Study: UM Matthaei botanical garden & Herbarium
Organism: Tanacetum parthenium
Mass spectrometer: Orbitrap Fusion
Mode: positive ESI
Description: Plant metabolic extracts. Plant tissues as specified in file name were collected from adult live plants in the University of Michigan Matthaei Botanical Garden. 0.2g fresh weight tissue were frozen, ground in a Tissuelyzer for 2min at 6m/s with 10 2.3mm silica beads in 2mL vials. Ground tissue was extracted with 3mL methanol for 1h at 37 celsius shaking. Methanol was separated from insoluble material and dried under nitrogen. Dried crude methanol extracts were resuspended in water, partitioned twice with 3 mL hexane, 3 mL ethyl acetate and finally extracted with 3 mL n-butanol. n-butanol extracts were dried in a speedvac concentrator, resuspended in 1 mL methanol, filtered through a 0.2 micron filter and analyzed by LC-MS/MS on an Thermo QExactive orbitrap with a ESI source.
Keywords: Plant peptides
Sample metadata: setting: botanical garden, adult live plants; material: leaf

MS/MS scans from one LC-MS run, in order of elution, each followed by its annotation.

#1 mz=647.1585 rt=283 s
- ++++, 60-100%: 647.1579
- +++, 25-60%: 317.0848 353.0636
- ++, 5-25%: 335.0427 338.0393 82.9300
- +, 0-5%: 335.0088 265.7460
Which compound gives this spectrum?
Ion formula C28H32NaO16+; adduct and structure open. Estimated probability 0.99.
Ranked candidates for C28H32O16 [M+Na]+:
  COc1ccc(-c2oc3cc(OC4OC(COC5OCC(O)C(O)C5O)C(O)C(O)C4O)cc(O)c3c(=O)c2OC)cc1O 0.20
  COc1cc(O)c2c(=O)c(O)c(-c3ccc(OC4OC(CO)C(O)C(O)C4OC4OCC(O)(CO)C4O)c(OC)c3)oc2c1 0.12
  COc1cc(O)c2c(=O)c(OC3OC(CO)C(OC4OCC(O)C(O)C4O)C(O)C3O)c(-c3ccc(O)c(OC)c3)oc2c1 0.08
  COc1c(OC)c(O)c2c(=O)cc(-c3ccc(O)cc3)oc2c1OC1OC(CO)C(O)C(O)C1OC1OCC(O)(CO)C1O 0.04
  other 0.56
Peak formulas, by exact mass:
  317.0848: C11H18NaO9+
  338.0393: C16H11NaO7+•
  353.0636: C17H14NaO7+
  647.1579: C28H32NaO16+ (precursor)

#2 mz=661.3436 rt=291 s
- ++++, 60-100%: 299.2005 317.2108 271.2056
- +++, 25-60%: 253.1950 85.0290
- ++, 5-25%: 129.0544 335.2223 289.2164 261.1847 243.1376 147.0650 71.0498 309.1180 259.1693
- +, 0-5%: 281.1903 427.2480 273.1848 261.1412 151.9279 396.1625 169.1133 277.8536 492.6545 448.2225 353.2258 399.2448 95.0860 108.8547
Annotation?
Likely formula C32H52O14 ([M+H]+, ion C32H53O14+). Estimated probability 0.97.
Peak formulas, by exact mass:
  71.0498: C4H7O+
  85.0290: C4H5O2+
  129.0544: C6H9O3+
  147.0650: C6H11O4+
  243.1376: C16H19O2+
  253.1950: C19H25+
  259.1693: C17H23O2+
  261.1847: C17H25O2+
  271.2056: C19H27O+
  273.1848: C18H25O2+
  281.1903: C20H25O+
  289.2164: C19H29O2+
  299.2005: C20H27O2+
  309.1180: C12H21O9+
  317.2108: C20H29O3+
  335.2223: C20H31O4+

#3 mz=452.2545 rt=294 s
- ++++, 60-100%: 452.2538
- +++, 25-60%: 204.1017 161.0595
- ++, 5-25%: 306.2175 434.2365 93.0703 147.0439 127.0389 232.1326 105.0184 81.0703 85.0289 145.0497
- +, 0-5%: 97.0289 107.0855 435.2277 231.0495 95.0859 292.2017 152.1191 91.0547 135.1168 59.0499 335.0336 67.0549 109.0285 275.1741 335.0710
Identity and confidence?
Likely formula C26H33N3O4 ([M+H]+, ion C26H34N3O4+). Estimated probability 0.98.
Peak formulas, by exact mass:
  81.0703: C6H9+
  85.0289: C4H5O2+
  91.0547: C7H7+
  93.0703: C7H9+
  95.0859: C7H11+
  97.0289: C5H5O2+
  105.0184: C3H5O4+
  107.0855: C8H11+
  127.0389: C6H7O3+
  145.0497: C6H9O4+
  147.0439: C9H7O2+
  152.1191: C8H14N3+
  161.0595: C10H9O2+
  204.1017: C12H14NO2+
  232.1326: C14H18NO2+
  292.2017: C16H26N3O2+
  306.2175: C17H28N3O2+
  435.2277: C26H31N2O4+
  452.2538: C26H34N3O4+ (precursor)

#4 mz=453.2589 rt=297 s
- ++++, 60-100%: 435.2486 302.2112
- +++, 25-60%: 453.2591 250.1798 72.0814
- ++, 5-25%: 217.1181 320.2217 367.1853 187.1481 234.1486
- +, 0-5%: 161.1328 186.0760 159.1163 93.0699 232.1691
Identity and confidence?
Likely formula C23H36N2O7 ([M+H]+, ion C23H37N2O7+). Estimated probability 0.94.
Peak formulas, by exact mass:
  72.0814: C4H10N+
  161.1328: C12H17+
  187.1481: C14H19+
  217.1181: C9H17N2O4+
  234.1486: C14H20NO2+
  250.1798: C15H24NO2+
  302.2112: C19H28NO2+
  320.2217: C19H30NO3+
  367.1853: C18H27N2O6+
  435.2486: C23H35N2O6+
  453.2591: C23H37N2O7+ (precursor)

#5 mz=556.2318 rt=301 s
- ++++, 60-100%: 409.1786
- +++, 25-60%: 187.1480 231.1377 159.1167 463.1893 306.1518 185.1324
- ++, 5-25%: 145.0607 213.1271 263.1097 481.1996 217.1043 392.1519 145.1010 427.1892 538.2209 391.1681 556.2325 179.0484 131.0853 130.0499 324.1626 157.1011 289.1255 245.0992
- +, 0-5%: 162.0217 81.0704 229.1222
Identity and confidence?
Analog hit: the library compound | C=C1CCC2C(CSCC(NC(=O)CCC(N)C(=O)O)C(=O)NCC(=O)O)C(=O)OC2C2C(=C)CCC12 | [M+H]+ | delta +18.0106 | +H2O. That gives C25H38N3O9S+. Most simply water added: a hydrated form, or a less dehydrated ion of the same compound, position undetermined. The scaffold is a hypothesis.
Peak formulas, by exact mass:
  81.0704: C6H9+
  130.0499: C5H8NO3+
  131.0853: C10H11+
  145.0607: C5H9N2O3+
  145.1010: C11H13+
  157.1011: C12H13+
  159.1167: C12H15+
  162.0217: C5H8NO3S+
  185.1324: C14H17+
  187.1480: C14H19+
  213.1271: C15H17O+
  217.1043: C14H17S+
  229.1222: C15H17O2+
  231.1377: C15H19O2+
  263.1097: C15H19O2S+
  306.1518: C17H24NO2S+
  324.1626: C17H26NO3S+
  391.1681: C20H27N2O4S+
  392.1519: C20H26NO5S+
  409.1786: C20H29N2O5S+
  427.1892: C20H31N2O6S+
  463.1893: C23H31N2O6S+
  481.1996: C23H33N2O7S+
  538.2209: C25H36N3O8S+
  556.2325: C25H38N3O9S+ (precursor)

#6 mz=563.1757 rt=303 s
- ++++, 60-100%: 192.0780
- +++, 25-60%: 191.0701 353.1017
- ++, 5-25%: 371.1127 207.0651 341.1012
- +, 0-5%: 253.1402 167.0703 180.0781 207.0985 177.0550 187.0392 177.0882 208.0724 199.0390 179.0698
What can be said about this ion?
Likely formula C27H30O13 ([M+H]+, ion C27H31O13+). Estimated probability 0.92.
Peak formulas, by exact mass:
  167.0703: C9H11O3+
  191.0701: C11H11O3+
  192.0780: C11H12O3+•
  207.0651: C11H11O4+
  341.1012: C19H17O6+
  353.1017: C20H17O6+
  371.1127: C20H19O7+

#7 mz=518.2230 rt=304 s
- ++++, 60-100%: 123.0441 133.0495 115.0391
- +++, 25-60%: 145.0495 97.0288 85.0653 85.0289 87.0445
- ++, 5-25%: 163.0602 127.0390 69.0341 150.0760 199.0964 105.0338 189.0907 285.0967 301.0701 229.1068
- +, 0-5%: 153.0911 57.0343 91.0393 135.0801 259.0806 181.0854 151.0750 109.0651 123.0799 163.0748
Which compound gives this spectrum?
Likely formula C23H32O12 ([M+NH4]+, ion C23H36NO12+). Estimated probability 0.98.
Peak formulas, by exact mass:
  69.0341: C4H5O+
  85.0289: C4H5O2+
  85.0653: C5H9O+
  87.0445: C4H7O2+
  97.0288: C5H5O2+
  105.0338: C7H5O+
  115.0391: C5H7O3+
  123.0441: C7H7O2+
  127.0390: C6H7O3+
  133.0495: C5H9O4+
  145.0495: C6H9O4+
  150.0760: C5H12NO4+
  153.0911: C9H13O2+
  163.0602: C6H11O5+
  189.0907: C12H13O2+
  199.0964: C10H15O4+
  229.1068: C11H17O5+
  285.0967: C13H17O7+

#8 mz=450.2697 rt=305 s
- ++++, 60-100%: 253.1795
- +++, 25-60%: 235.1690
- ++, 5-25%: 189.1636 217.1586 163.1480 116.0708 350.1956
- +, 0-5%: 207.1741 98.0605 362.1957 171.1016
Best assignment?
Likely formula C21H36O9 ([M+NH4]+, ion C21H40NO9+). Estimated probability 0.98.
Peak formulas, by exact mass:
  163.1480: C12H19+
  189.1636: C14H21+
  207.1741: C14H23O+
  217.1586: C15H21O+
  235.1690: C15H23O2+
  253.1795: C15H25O3+
  350.1956: C19H28NO5+

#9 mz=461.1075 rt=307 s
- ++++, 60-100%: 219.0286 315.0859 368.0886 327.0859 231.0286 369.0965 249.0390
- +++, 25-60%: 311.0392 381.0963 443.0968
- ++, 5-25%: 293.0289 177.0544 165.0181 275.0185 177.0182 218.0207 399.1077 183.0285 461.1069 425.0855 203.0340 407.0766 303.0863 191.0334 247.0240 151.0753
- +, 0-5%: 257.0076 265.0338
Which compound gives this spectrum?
Ion formula C22H21O11+; adduct and structure open. Estimated probability 1.00.
Peak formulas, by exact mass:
  151.0753: C9H11O2+
  165.0181: C8H5O4+
  177.0182: C9H5O4+
  177.0544: C10H9O3+
  183.0285: C8H7O5+
  191.0334: C10H7O4+
  203.0340: C11H7O4+
  218.0207: C11H6O5+•
  219.0286: C11H7O5+
  231.0286: C12H7O5+
  247.0240: C12H7O6+
  249.0390: C12H9O6+
  265.0338: C12H9O7+
  275.0185: C13H7O7+
  293.0289: C13H9O8+
  303.0863: C16H15O6+
  311.0392: C13H11O9+
  315.0859: C17H15O6+
  327.0859: C18H15O6+
  368.0886: C20H16O7+•
  369.0965: C20H17O7+
  381.0963: C21H17O7+
  399.1077: C21H19O8+
  407.0766: C22H15O8+
  425.0855: C22H17O9+
  443.0968: C22H19O10+
  461.1069: C22H21O11+ (precursor)

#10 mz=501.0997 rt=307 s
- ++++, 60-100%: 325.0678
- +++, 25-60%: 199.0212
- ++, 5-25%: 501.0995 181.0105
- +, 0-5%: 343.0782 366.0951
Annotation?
Likely formula C22H22O12 ([M+Na]+, ion C22H22NaO12+). Likely class: Flavonoids. Estimated probability 0.97.
Ranked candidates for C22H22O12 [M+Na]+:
  Hesperetin 3'-O-glucuronide, COc1ccc(C2CC(=O)c3c(O)cc(O)cc3O2)cc1OC1OC(C(=O)O)C(O)C(O)C1O 0.13
  Hesperetin 7-O-glucuronide, COc1ccc(C2CC(=O)c3c(O)cc(OC4OC(C(=O)O)C(O)C(O)C4O)cc3O2)cc1O 0.11
  other 0.76
Peak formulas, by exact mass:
  181.0105: C6H6NaO5+
  199.0212: C6H8NaO6+
  325.0678: C16H14NaO6+
  501.0995: C22H22NaO12+ (precursor)

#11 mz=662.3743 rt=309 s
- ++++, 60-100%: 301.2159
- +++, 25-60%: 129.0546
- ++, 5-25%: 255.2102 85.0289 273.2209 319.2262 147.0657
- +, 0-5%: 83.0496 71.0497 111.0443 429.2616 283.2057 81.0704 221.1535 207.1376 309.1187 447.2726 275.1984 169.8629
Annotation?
Likely formula C32H52O13 ([M+NH4]+, ion C32H56NO13+). Estimated probability 0.98.
Peak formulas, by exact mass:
  71.0497: C4H7O+
  83.0496: C5H7O+
  85.0289: C4H5O2+
  111.0443: C6H7O2+
  129.0546: C6H9O3+
  147.0657: C6H11O4+
  255.2102: C19H27+
  273.2209: C19H29O+
  301.2159: C20H29O2+
  319.2262: C20H31O3+

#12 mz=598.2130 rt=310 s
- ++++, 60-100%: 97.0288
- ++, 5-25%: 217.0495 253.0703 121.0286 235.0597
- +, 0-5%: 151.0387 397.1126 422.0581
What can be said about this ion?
Likely formula C27H32O14 ([M+NH4]+, ion C27H36NO14+). Estimated probability 0.98.
Peak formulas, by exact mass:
  97.0288: C5H5O2+
  121.0286: C7H5O2+
  217.0495: C12H9O4+
  235.0597: C12H11O5+
  253.0703: C12H13O6+

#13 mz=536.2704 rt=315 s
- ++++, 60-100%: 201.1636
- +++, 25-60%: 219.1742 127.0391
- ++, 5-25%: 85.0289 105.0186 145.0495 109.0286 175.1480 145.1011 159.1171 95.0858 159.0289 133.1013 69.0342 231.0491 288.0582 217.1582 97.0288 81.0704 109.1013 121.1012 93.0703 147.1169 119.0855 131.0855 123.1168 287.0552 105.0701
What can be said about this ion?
Likely formula C24H38O12 ([M+NH4]+, ion C24H42NO12+). Estimated probability 0.92.
Peak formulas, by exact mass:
  69.0342: C4H5O+
  81.0704: C6H9+
  85.0289: C4H5O2+
  93.0703: C7H9+
  95.0858: C7H11+
  97.0288: C5H5O2+
  105.0186: C3H5O4+
  105.0701: C8H9+
  109.0286: C6H5O2+
  109.1013: C8H13+
  119.0855: C9H11+
  121.1012: C9H13+
  123.1168: C9H15+
  127.0391: C6H7O3+
  131.0855: C10H11+
  133.1013: C10H13+
  145.0495: C6H9O4+
  145.1011: C11H13+
  147.1169: C11H15+
  159.0289: C6H7O5+
  159.1171: C12H15+
  175.1480: C13H19+
  201.1636: C15H21+
  217.1582: C15H21O+
  219.1742: C15H23O+
  231.0491: C9H11O7+
  287.0552: C15H11O6+

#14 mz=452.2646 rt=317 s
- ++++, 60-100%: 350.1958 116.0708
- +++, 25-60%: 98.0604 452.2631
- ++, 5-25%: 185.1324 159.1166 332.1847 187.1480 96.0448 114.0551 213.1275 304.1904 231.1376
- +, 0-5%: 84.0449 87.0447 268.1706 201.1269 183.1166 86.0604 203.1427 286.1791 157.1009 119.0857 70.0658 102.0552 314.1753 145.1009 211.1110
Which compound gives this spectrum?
Ion formula C24H38NO7+; adduct and structure open. Estimated probability 0.94.
Peak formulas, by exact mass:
  84.0449: C4H6NO+
  87.0447: C4H7O2+
  96.0448: C5H6NO+
  98.0604: C5H8NO+
  114.0551: C5H8NO2+
  116.0708: C5H10NO2+
  159.1166: C12H15+
  183.1166: C14H15+
  185.1324: C14H17+
  187.1480: C14H19+
  201.1269: C14H17O+
  213.1275: C15H17O+
  231.1376: C15H19O2+
  304.1904: C18H26NO3+
  332.1847: C19H26NO4+
  350.1958: C19H28NO5+
  452.2631: C24H38NO7+ (precursor)

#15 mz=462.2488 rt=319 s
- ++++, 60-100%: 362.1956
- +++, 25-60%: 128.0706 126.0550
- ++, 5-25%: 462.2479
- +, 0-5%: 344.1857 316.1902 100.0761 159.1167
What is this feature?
Likely formula C25H35NO7 ([M+H]+, ion C25H36NO7+). Estimated probability 0.94.
Peak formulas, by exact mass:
  126.0550: C6H8NO2+
  128.0706: C6H10NO2+
  362.1956: C20H28NO5+
  462.2479: C25H36NO7+ (precursor)

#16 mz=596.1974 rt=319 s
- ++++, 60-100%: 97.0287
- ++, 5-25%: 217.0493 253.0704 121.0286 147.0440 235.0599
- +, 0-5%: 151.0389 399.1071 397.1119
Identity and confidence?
Likely formula C27H30O14 ([M+NH4]+, ion C27H34NO14+). Estimated probability 0.90.
Ranked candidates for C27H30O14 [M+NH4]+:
  O=C(O)C=Cc1ccc(OC2OC(CO)C(O)C(O)C2OC2OCC(O)(COC(=O)c3ccc(O)cc3)C2O)cc1 (in silico) 0.10
  other 0.90
Peak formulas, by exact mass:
  97.0287: C5H5O2+
  121.0286: C7H5O2+
  147.0440: C9H7O2+
  217.0493: C12H9O4+
  235.0599: C12H11O5+
  253.0704: C12H13O6+

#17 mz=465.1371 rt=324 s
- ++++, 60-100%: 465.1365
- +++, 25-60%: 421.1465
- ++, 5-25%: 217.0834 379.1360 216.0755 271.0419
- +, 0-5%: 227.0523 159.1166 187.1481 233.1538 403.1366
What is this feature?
Likely formula C20H26O11 ([M+Na]+, ion C20H26NaO11+). Estimated probability 0.97.
Ranked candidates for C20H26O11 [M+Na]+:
  CC=Cc1cc(OC)c(OC2OC(COC(=O)CC(=O)O)C(O)C(O)C2O)c(OC)c1 (in silico) 0.18
  other 0.82
Peak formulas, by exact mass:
  159.1166: C12H15+
  187.1481: C14H19+
  216.0755: C11H13NaO3+•
  217.0834: C11H14NaO3+
  227.0523: C8H12NaO6+
  271.0419: C9H12NaO8+
  379.1360: C17H24NaO8+
  421.1465: C19H26NaO9+
  465.1365: C20H26NaO11+ (precursor)

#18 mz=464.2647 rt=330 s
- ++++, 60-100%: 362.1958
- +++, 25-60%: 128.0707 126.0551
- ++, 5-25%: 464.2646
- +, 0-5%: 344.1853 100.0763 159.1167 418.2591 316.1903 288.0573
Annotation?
Ion formula probably C25H38NO7+. Estimated probability 0.73.
Ranked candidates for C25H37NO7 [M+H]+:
  CC(C)(C)OC(=O)CC1CCCCCC=CC2CC2(C(=O)O)CC(=O)C2CC(O)CN2C1=O 0.12
  other 0.88
Peak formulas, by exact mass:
  126.0551: C6H8NO2+
  128.0707: C6H10NO2+
  362.1958: C20H28NO5+
  464.2646: C25H38NO7+ (precursor)

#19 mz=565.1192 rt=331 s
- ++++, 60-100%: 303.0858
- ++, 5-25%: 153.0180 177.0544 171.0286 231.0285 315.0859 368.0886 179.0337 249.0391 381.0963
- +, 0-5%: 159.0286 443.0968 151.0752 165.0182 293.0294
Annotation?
Likely formula C25H24O15 ([M+H]+, ion C25H25O15+). Likely class: Flavonoids. Estimated probability 0.95.
Peak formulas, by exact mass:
  153.0180: C7H5O4+
  171.0286: C7H7O5+
  177.0544: C10H9O3+
  179.0337: C9H7O4+
  231.0285: C12H7O5+
  249.0391: C12H9O6+
  303.0858: C16H15O6+
  315.0859: C17H15O6+
  381.0963: C21H17O7+

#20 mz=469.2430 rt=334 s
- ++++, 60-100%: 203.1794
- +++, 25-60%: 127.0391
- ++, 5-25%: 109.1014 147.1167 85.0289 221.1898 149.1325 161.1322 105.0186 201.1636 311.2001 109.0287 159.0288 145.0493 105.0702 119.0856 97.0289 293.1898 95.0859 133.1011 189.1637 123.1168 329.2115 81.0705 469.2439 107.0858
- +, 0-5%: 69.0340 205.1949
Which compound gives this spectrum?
Ion formula C24H37O9+; adduct and structure open. Estimated probability 0.99.
Peak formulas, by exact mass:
  69.0340: C4H5O+
  81.0705: C6H9+
  85.0289: C4H5O2+
  95.0859: C7H11+
  97.0289: C5H5O2+
  105.0186: C3H5O4+
  105.0702: C8H9+
  107.0858: C8H11+
  109.0287: C6H5O2+
  109.1014: C8H13+
  119.0856: C9H11+
  123.1168: C9H15+
  127.0391: C6H7O3+
  133.1011: C10H13+
  145.0493: C6H9O4+
  147.1167: C11H15+
  149.1325: C11H17+
  159.0288: C6H7O5+
  161.1322: C12H17+
  189.1637: C14H21+
  201.1636: C15H21+
  203.1794: C15H23+
  205.1949: C15H25+
  221.1898: C15H25O+
  293.1898: C21H25O+
  311.2001: C21H27O2+
  329.2115: C21H29O3+
  469.2439: C24H37O9+ (precursor)
